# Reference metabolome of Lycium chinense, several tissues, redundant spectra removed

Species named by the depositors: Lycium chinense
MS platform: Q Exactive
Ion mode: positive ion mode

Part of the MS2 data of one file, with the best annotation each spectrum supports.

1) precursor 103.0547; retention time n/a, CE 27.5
50.016	13
51.024	39	C4H3+ loss of C4H4
51.936	6
53.040	323	C4H5+ loss of C4H2
53.983	6
55.019	16
58.066	16
60.082	16
66.069	6
69.034	9
77.039	98	C6H5+ loss of C2H2
81.034	25
87.045	15
95.050	293
103.055	999	C8H7+ (precursor)
Call: Ion formula C8H7+; adduct and structure open. Confidence 1.00.

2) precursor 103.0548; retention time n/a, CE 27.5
50.016	10
51.024	42	C4H3+ loss of C4H4
53.039	348	C4H5+ loss of C4H2
55.019	15
57.034	10
58.066	91
60.082	35
69.034	13
77.039	92	C6H5+ loss of C2H2
81.034	30
85.029	14
86.032	16
86.061	11
87.045	29
95.050	276
103.055	999	C8H7+ (precursor)
Call: Ion formula C8H7+; adduct and structure open. Confidence 1.00.

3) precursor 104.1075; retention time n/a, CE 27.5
58.066	59	C3H8N+ dimethyliminium
59.074	16
60.082	536	C3H10N+ protonated trimethylamine
69.034	11
87.045	24
104.107	999	C5H14NO+ (precursor)
Call: [M]+ of C5H14NO: Choline, C[N+](C)(C)CCO. Likely class: Organonitrogen compounds. Confidence 0.93.
Possible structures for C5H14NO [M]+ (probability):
- Choline, C[N+](C)(C)CCO 0.93
- none of these 0.07

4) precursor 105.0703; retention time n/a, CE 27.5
51.024	24	C4H3+ loss of C4H6
53.040	152	C4H5+ loss of C4H4
55.019	10
59.069	14
65.039	7
77.039	44	C6H5+ loss of C2H4
79.055	550	C6H7+ loss of C2H2
81.034	13
95.050	137
103.055	304
105.070	999	C8H9+ (precursor)
Call: Ion formula C8H9+; adduct and structure open. Confidence 1.00.

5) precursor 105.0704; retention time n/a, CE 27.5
51.024	20
53.040	150	C4H5+ loss of C4H4
55.019	8
59.069	12
65.039	11
77.039	56	C6H5+ loss of C2H4
79.055	583	C6H7+ loss of C2H2
80.058	8
81.034	17
95.050	152
103.055	331
105.070	999	C8H9+ (precursor)
Call: Ion formula C8H9+; adduct and structure open. Confidence 1.00.

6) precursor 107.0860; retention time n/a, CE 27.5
53.040	50	C4H5+ loss of C4H6
55.019	12
62.991	12
65.039	165	C5H5+ loss of C3H6
67.055	48	C5H7+ loss of C3H4
77.039	15
79.055	366	C6H7+ loss of C2H4
91.055	999	C7H7+ loss of CH4
92.063	29
95.050	50
105.045	24
105.070	285
107.086	273	C8H11+ (precursor)
Call: Ion formula C8H11+; adduct and structure open. Confidence 1.00.
Possible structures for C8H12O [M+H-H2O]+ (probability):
- 2,5-dimethylcyclohexa-2,4-dien-1-ol, CC1=CC=C(C)C(O)C1 0.07
- 1,5-dimethylcyclohexa-2,4-dien-1-ol, CC1=CC=CC(C)(O)C1 0.06
- 1,4-dimethylcyclohexa-2,4-dien-1-ol, CC1=CCC(C)(O)C=C1 0.05
- none of these 0.82

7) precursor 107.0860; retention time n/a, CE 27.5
53.040	25
65.039	168	C5H5+ loss of C3H6
67.055	55	C5H7+ loss of C3H4
77.039	10
79.055	344	C6H7+ loss of C2H4
91.055	999	C7H7+ loss of CH4
92.063	38
95.050	23
105.045	12
105.070	274
107.086	241	C8H11+ (precursor)
Call: Ion formula C8H11+; adduct and structure open. Confidence 1.00.
Possible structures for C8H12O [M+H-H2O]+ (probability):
- 2,5-dimethylcyclohexa-2,4-dien-1-ol, CC1=CC=C(C)C(O)C1 0.07
- 1,5-dimethylcyclohexa-2,4-dien-1-ol, CC1=CC=CC(C)(O)C1 0.06
- 1,4-dimethylcyclohexa-2,4-dien-1-ol, CC1=CCC(C)(O)C=C1 0.05
- none of these 0.82

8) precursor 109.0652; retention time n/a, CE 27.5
53.040	82	C4H5+ loss of C3H4O
55.019	71	C3H3O+ loss of C4H6
55.055	56	C4H7+ loss of C3H2O
65.039	60	C5H5+ loss of C2H4O
66.047	13
67.055	523	C5H7+ loss of C2H2O
69.071	25
79.055	471	C6H7+ loss of CH2O
80.063	9
81.034	60	C5H5O+ loss of C2H4
81.071	509	C6H9+ loss of CO
91.055	145	C7H7+ loss of H2O
94.042	47
94.078	6
95.049	8
105.045	6
107.050	9
107.086	22
109.065	999	C7H9O+ (precursor)
Call: Ion C7H9O+, likely [M+H]+ of C7H8O; structure open. Confidence 0.98.

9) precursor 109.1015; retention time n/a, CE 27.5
53.039	23
55.055	132	C4H7+ loss of C4H6
65.039	50	C5H5+ loss of C3H8
67.055	999	C5H7+ loss of C3H6
69.071	62	C5H9+ loss of C3H4
70.078	25
79.055	126	C6H7+ loss of C2H6
80.063	18
81.034	17
81.071	345	C6H9+ loss of C2H4
91.055	20
94.078	16
107.086	35
109.102	408	C8H13+ (precursor)
Call: Ion formula C8H13+; adduct and structure open. Confidence 1.00.

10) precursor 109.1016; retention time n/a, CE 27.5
53.039	27
55.055	108	C4H7+ loss of C4H6
65.039	44	C5H5+ loss of C3H8
67.055	999	C5H7+ loss of C3H6
69.071	56	C5H9+ loss of C3H4
71.092	10
79.055	106	C6H7+ loss of C2H6
80.063	15
81.034	32
81.071	327	C6H9+ loss of C2H4
94.078	21
107.086	29
109.102	364	C8H13+ (precursor)
Call: Ion formula C8H13+; adduct and structure open. Confidence 1.00.

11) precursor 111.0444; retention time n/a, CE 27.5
53.040	35	C4H5+ loss of C2H2O2
55.019	30	C3H3O+ loss of C3H4O
55.055	518	C4H7+ loss of C2O2
65.039	52	C5H5+ loss of CH2O2
69.034	11
69.071	12
82.053	10
83.050	342	C5H7O+ loss of CO
85.029	11
88.005	20
93.034	18
93.070	10
95.061	26
111.045	999	C6H7O2+ (precursor)
Call: Ion C6H7O2+, likely [M+H]+ of C6H6O2; structure open. Confidence 0.93.
Possible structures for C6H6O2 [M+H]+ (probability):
- 2-Furanacetaldehyde, O=CCc1ccco1 0.39
- Hydroquinone, Oc1ccc(O)cc1 0.05
- Resorcinol, Oc1cccc(O)c1 0.04
- 2-(furan-3-yl)acetaldehyde, O=CCc1ccoc1 0.03
- none of these 0.49

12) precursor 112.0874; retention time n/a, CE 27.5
68.050	89	C4H6N+ loss of CH4N2
83.061	90	C4H7N2+ loss of CH3N
84.081	25
95.025	10
95.061	999	C5H7N2+ loss of NH3
96.064	10
112.087	107	C5H10N3+ (precursor)
Call: [M+H]+ of C5H9N3: Histamine, NCCc1c[nH]cn1. Confidence 0.97.
Possible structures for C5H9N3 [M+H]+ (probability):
- Histamine, NCCc1c[nH]cn1 0.97
- none of these 0.03

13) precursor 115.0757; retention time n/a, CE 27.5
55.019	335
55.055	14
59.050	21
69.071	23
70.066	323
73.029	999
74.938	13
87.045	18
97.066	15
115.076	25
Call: Unknown.

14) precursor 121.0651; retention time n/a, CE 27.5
50.016	10
51.024	18	C4H3+ loss of C4H6O
52.032	5
53.040	148	C4H5+ loss of C4H4O
55.019	18	C3H3O+ loss of C5H6
55.055	20	C4H7+ loss of C4H2O
65.039	62	C5H5+ loss of C3H4O
67.055	21	C5H7+ loss of C3H2O
77.039	31	C6H5+ loss of C2H4O
78.047	137	C6H6+•
79.055	132	C6H7+ loss of C2H2O
81.034	20	C5H5O+ loss of C3H4
81.070	8
91.055	357	C7H7+ loss of CH2O
93.045	6
93.070	264	C7H9+ loss of CO
94.066	11
94.074	8
95.050	129	C6H7O+ loss of C2H2
103.055	139	C8H7+ loss of H2O
104.058	11
105.045	75
105.070	143
106.042	42	C7H6O+•
106.078	8
111.045	8
119.086	24
121.065	999	C8H9O+ (precursor)
Call: Ion formula C8H9O+; adduct and structure open. Likely class: Benzene and substituted derivatives. Confidence 1.00.

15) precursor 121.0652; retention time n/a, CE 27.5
51.024	29
53.040	229	C4H5+ loss of C4H4O
55.019	30
56.966	17
65.039	40	C5H5+ loss of C3H4O
77.039	66	C6H5+ loss of C2H4O
79.055	17
81.034	13
91.055	584	C7H7+ loss of CH2O
92.058	19
93.071	482	C7H9+ loss of CO
94.074	19
95.050	230	C6H7O+ loss of C2H2
102.047	20
103.055	999	C8H7+ loss of H2O
104.058	136
105.045	141
105.070	20
121.065	717	C8H9O+ (precursor)
Call: Ion formula C8H9O+; adduct and structure open. Confidence 1.00.

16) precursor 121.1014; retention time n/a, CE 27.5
51.024	19
53.039	139	C4H5+ loss of C5H8
54.035	17
55.019	11
55.055	84	C4H7+ loss of C5H6
65.040	44	C5H5+ loss of C4H8
67.055	41	C5H7+ loss of C4H6
77.039	30
78.048	11
79.055	429	C6H7+ loss of C3H6
81.045	209
81.071	50	C6H9+ loss of C3H4
82.053	13
91.055	480	C7H7+ loss of C2H6
93.045	12
93.071	999	C7H9+ loss of C2H4
94.066	18
94.074	15
95.050	127
103.055	176
105.045	85
105.070	541	C8H9+ loss of CH4
106.041	10
106.078	72
119.086	79
121.102	340	C9H13+ (precursor)
Call: Ion formula C9H13+; adduct and structure open. Confidence 1.00.
Possible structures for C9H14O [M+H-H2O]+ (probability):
- cyclonona-2,6-dien-1-ol, OC1C=CCCC=CCC1 0.06
- nona-3,5,7-trien-2-ol, CC=CC=CC=CC(C)O 0.03
- none of these 0.91

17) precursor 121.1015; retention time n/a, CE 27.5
51.024	10
53.040	155	C4H5+ loss of C5H8
55.019	17
55.055	79	C4H7+ loss of C5H6
65.039	59	C5H5+ loss of C4H8
67.055	75	C5H7+ loss of C4H6
77.039	33
79.055	619	C6H7+ loss of C3H6
80.050	10
81.034	19
81.071	21
91.055	384	C7H7+ loss of C2H6
92.058	13
93.045	14
93.071	597	C7H9+ loss of C2H4
94.066	19
95.050	154
103.055	344
104.058	20
105.045	85
105.070	999	C8H9+ loss of CH4
106.079	71
119.086	157
121.102	547	C9H13+ (precursor)
Call: Ion formula C9H13+; adduct and structure open. Confidence 0.96.

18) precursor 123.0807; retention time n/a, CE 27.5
53.039	92	C4H5+ loss of C4H6O
55.055	133	C4H7+ loss of C4H4O
57.071	58	C4H9+ loss of C4H2O
65.039	34
67.055	475	C5H7+ loss of C3H4O
69.071	26
78.035	44
79.055	259	C6H7+ loss of C2H4O
80.050	478
81.034	25
81.071	999	C6H9+ loss of C2H2O
82.014	63
91.055	23
93.070	120	C7H9+ loss of CH2O
95.050	379	C6H7O+ loss of C2H4
95.086	475	C7H11+ loss of CO
96.045	220
100.025	149
105.045	45
105.070	120	C8H9+ loss of H2O
106.029	29
107.050	54	C7H7O+ loss of CH4
108.058	313	C7H8O+•
112.040	25
118.035	71
119.019	30
121.065	38
123.081	928	C8H11O+ (precursor)
Call: Ion C8H11O+, likely [M+H]+ of C8H10O; structure open. Confidence 0.93.
Possible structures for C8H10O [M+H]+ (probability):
- 3,4-Xylenol, Cc1ccc(O)cc1C 0.06
- 2-Methylbenzyl alcohol, Cc1ccccc1CO 0.04
- 2,4-dimethylphenol, Cc1ccc(O)c(C)c1 0.04
- 4-Ethylphenol, CCc1ccc(O)cc1 0.04
- 2,6-Xylenol, Cc1cccc(C)c1O 0.04
- none of these 0.78

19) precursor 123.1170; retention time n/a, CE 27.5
53.039	15
55.055	42	C4H7+ loss of C5H8
57.071	58	C4H9+ loss of C5H6
67.055	132	C5H7+ loss of C4H8
69.071	28
70.070	11
79.055	161	C6H7+ loss of C3H8
80.050	23
81.071	999	C6H9+ loss of C3H6
93.071	17
95.050	14
95.086	126	C7H11+ loss of C2H4
96.045	13
121.101	16
123.117	199	C9H15+ (precursor)
Call: Ion formula C9H15+; adduct and structure open. Confidence 1.00.

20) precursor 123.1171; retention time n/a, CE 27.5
53.039	43	C4H5+ loss of C5H10
55.055	51	C4H7+ loss of C5H8
57.071	46	C4H9+ loss of C5H6
65.039	16
67.055	158	C5H7+ loss of C4H8
69.071	29
78.035	23
79.055	178	C6H7+ loss of C3H8
80.050	183
81.071	999	C6H9+ loss of C3H6
82.015	18
82.074	12
93.071	24
95.050	65
95.086	147	C7H11+ loss of C2H4
96.045	96
100.025	24
106.029	12
112.040	13
121.101	18
123.117	225	C9H15+ (precursor)
Call: Ion formula C9H15+; adduct and structure open. Confidence 1.00.

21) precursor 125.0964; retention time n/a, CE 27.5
55.019	69	C3H3O+ loss of C5H10
55.055	324	C4H7+ loss of C4H6O
57.034	50	C3H5O+ loss of C5H8
59.050	30
65.039	56	C5H5+ loss of C3H8O
67.055	54	C5H7+ loss of C3H6O
69.034	293	C4H5O+ loss of C4H8
69.071	88	C5H9+ loss of C3H4O
71.050	43	C4H7O+ loss of C4H6
79.055	492	C6H7+ loss of C2H6O
81.071	302	C6H9+ loss of C2H4O
83.050	858	C5H7O+ loss of C3H6
91.055	399	C7H7+ loss of CH6O
97.029	114
97.065	125	C6H9O+ loss of C2H4
105.070	134
107.086	834	C8H11+ loss of H2O
109.065	83	C7H9O+ loss of CH4
125.096	999	C8H13O+ (precursor)
Call: Ion formula C8H13O+; adduct and structure open. Confidence 0.99.

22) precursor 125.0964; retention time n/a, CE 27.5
53.039	92	C4H5+ loss of C4H8O
55.019	109	C3H3O+ loss of C5H10
55.055	420	C4H7+ loss of C4H6O
57.034	44	C3H5O+ loss of C5H8
65.039	44	C5H5+ loss of C3H8O
67.055	83	C5H7+ loss of C3H6O
69.034	331	C4H5O+ loss of C4H8
69.071	143	C5H9+ loss of C3H4O
71.014	70
79.055	667	C6H7+ loss of C2H6O
80.050	77
81.034	55	C5H5O+ loss of C3H8
81.053	51
81.071	330	C6H9+ loss of C2H4O
83.050	999	C5H7O+ loss of C3H6
91.055	372	C7H7+ loss of CH6O
95.050	70	C6H7O+ loss of C2H6
97.029	595
97.065	207	C6H9O+ loss of C2H4
97.102	51	C7H13+ loss of CO
98.061	54
105.070	174
107.049	54
107.086	957	C8H11+ loss of H2O
108.045	51
109.065	89	C7H9O+ loss of CH4
119.061	47
125.096	924	C8H13O+ (precursor)
Call: Ion formula C8H13O+; adduct and structure open. Confidence 0.99.
